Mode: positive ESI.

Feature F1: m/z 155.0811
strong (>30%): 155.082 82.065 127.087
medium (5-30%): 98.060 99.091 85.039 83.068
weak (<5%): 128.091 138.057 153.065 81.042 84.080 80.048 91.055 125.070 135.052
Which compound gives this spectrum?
Ion formula C7H11N2O2+; adduct and structure open. Class: Carboxylic acids and derivatives. (p = 1.00). RT 57 s.

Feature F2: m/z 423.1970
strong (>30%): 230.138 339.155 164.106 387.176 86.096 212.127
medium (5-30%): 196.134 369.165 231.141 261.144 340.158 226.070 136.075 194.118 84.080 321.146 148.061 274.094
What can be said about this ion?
Likely formula C17H30N2O10 ([M+H]+, ion C17H31N2O10+). (p = 0.94). RT 58 s.
Candidates for C17H30N2O10 [M+H]+, with the chance of each: 0.14 N-Fructosyl isoleucylglutamate, CCC(C)C(NCC1(O)OCC(O)C(O)C1O)C(=O)NC(CCC(=O)O)C(=O)O; 0.10 CC(C)CC(NCC(=O)C(O)C(O)C(O)CO)C(=O)NC(CCC(=O)O)C(=O)O (in silico); 0.76 other

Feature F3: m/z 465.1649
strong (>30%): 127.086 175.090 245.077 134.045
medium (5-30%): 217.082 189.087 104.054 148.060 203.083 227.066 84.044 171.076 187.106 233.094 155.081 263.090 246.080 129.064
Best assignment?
Likely formula C17H28N4O9S ([M+H]+, ion C17H29N4O9S+). Class: Polypeptides. (p = 0.99). RT 59 s.
Candidates for C17H28N4O9S [M+H]+, with the chance of each: 0.22 CSCCC(NC(=O)C(C)N)C(=O)NC(CCC(=O)O)C(=O)NC(CC(=O)O)C(=O)O (in silico); 0.78 other

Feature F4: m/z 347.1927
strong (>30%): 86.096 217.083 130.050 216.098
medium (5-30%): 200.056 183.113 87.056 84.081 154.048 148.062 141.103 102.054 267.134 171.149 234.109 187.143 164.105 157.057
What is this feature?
Likely formula C14H26N4O6 ([M+H]+, ion C14H27N4O6+). Class: Polypeptides. (p = 0.98). RT 64 s.
Candidates for C14H26N4O6 [M+H]+, with the chance of each: 0.11 Ile-Asn-Thr, CCC(C)C(N)C(=O)NC(CC(N)=O)C(=O)NC(C(=O)O)C(C)O; 0.09 Leu-Asn-Thr, CC(C)CC(N)C(=O)NC(CC(N)=O)C(=O)NC(C(=O)O)C(C)O; 0.80 other

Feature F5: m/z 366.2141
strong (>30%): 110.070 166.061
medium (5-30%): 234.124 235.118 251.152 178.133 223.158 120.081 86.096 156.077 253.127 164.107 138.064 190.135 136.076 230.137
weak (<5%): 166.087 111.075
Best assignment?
Likely formula C17H27N5O4 ([M+H]+, ion C17H28N5O4+). (p = 0.98). RT 65 s.
Candidates for C17H27N5O4 [M+H]+, with the chance of each: 0.47 CC(C)CC(N)C(=O)NC(Cc1cnc[nH]1)C(=O)N1CCCC1C(=O)O; 0.11 CCC(C)C(N)C(=O)NC(Cc1cnc[nH]1)C(=O)N1CCCC1C(=O)O; 0.42 other

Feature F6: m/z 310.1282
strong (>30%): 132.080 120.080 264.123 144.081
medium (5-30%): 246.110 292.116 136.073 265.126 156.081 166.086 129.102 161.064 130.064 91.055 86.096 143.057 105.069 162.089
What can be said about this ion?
Ion formula C15H20NO6+; adduct and structure open. Class: Carboxylic acids and derivatives. (p = 0.99). RT 68 s.
Candidates for C15H21NO7 [M+H-H2O]+, with the chance of each: 0.27 O=CC(NC(Cc1ccccc1)C(=O)O)C(O)C(O)C(O)CO; 0.73 other

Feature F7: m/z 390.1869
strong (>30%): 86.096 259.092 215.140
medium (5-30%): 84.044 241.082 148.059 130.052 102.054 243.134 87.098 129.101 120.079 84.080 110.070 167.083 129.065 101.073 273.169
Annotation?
Likely formula C16H27N3O8 ([M+H]+, ion C16H28N3O8+). Class: Polypeptides. (p = 0.96). RT 71 s.
Candidates for C16H27N3O8 [M+H]+, with the chance of each: 0.08 Ile-Glu-Glu, CCC(C)C(N)C(=O)NC(CCC(=O)O)C(=O)NC(CCC(=O)O)C(=O)O; 0.06 Leu-Glu-Glu, CC(C)CC(N)C(=O)NC(CCC(=O)O)C(=O)NC(CCC(=O)O)C(=O)O; 0.86 other

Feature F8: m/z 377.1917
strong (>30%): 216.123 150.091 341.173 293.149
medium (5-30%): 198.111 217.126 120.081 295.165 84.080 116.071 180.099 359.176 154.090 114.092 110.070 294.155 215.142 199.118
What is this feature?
Likely formula C16H28N2O8 ([M+H]+, ion C16H29N2O8+). Class: Carboxylic acids and derivatives. (p = 0.96). RT 72 s.

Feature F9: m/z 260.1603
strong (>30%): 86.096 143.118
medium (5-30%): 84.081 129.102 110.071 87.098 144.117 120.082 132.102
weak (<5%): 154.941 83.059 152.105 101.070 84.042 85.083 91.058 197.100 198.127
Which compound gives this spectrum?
Likely formula C11H21N3O4 ([M+H]+, ion C11H22N3O4+). Class: Carboxylic acids and derivatives. (p = 0.95). RT 72 s.
Candidates for C11H21N3O4 [M+H]+, with the chance of each: 0.09 Gly-Ile-Ala, CCC(C)C(NC(=O)CN)C(=O)NC(C)C(=O)O; 0.06 Gly-Ala-Ile, CCC(C)C(NC(=O)C(C)NC(=O)CN)C(=O)O; 0.04 Ala-Gly-Ile, CCC(C)C(NC(=O)CNC(=O)C(C)N)C(=O)O; 0.03 Gly-Leu-Ala, CC(C)CC(NC(=O)CN)C(=O)NC(C)C(=O)O; 0.78 other

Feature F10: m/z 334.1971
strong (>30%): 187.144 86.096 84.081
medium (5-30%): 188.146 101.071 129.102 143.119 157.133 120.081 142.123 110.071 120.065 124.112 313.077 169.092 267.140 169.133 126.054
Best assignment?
Likely formula C14H27N3O6 ([M+H]+, ion C14H28N3O6+). (p = 0.95). RT 73 s.
Candidates for C14H27N3O6 [M+H]+, with the chance of each: 0.14 Leu-Thr-Thr, CC(C)CC(N)C(=O)NC(C(=O)NC(C(=O)O)C(C)O)C(C)O; 0.09 Ile-Thr-Thr, CCC(C)C(N)C(=O)NC(C(=O)NC(C(=O)O)C(C)O)C(C)O; 0.77 other

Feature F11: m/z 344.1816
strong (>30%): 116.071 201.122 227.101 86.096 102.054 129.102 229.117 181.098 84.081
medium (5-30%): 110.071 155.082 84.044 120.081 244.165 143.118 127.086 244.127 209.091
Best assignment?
Likely formula C15H25N3O6 ([M+H]+, ion C15H26N3O6+). Class: Carboxylic acids and derivatives. (p = 0.95). RT 73 s.
Candidates for C15H25N3O6 [M+H]+, with the chance of each: 0.47 Glu-Val-Pro, CC(C)C(NC(=O)C(N)CCC(=O)O)C(=O)N1CCCC1C(=O)O; 0.03 Val-Glu-Pro, CC(C)C(N)C(=O)NC(CCC(=O)O)C(=O)N1CCCC1C(=O)O; 0.50 other

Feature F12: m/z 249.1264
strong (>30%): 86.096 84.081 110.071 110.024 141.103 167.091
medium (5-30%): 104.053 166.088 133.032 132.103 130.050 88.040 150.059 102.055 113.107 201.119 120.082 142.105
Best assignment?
Likely formula C10H20N2O3S ([M+H]+, ion C10H21N2O3S+). (p = 0.90). RT 74 s.

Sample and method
Acquired on: maXis
Preparation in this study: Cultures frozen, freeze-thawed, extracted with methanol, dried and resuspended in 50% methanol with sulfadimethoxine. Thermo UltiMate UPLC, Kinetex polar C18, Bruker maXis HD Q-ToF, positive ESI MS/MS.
Sample metadata: run type: medium control; medium: reinforced clostridial medium with bile salts; extract: methanol; method: polar C18 reverse phase, positive ESI, maXis Q-ToF; time: 72 h anaerobic incubation
Dataset: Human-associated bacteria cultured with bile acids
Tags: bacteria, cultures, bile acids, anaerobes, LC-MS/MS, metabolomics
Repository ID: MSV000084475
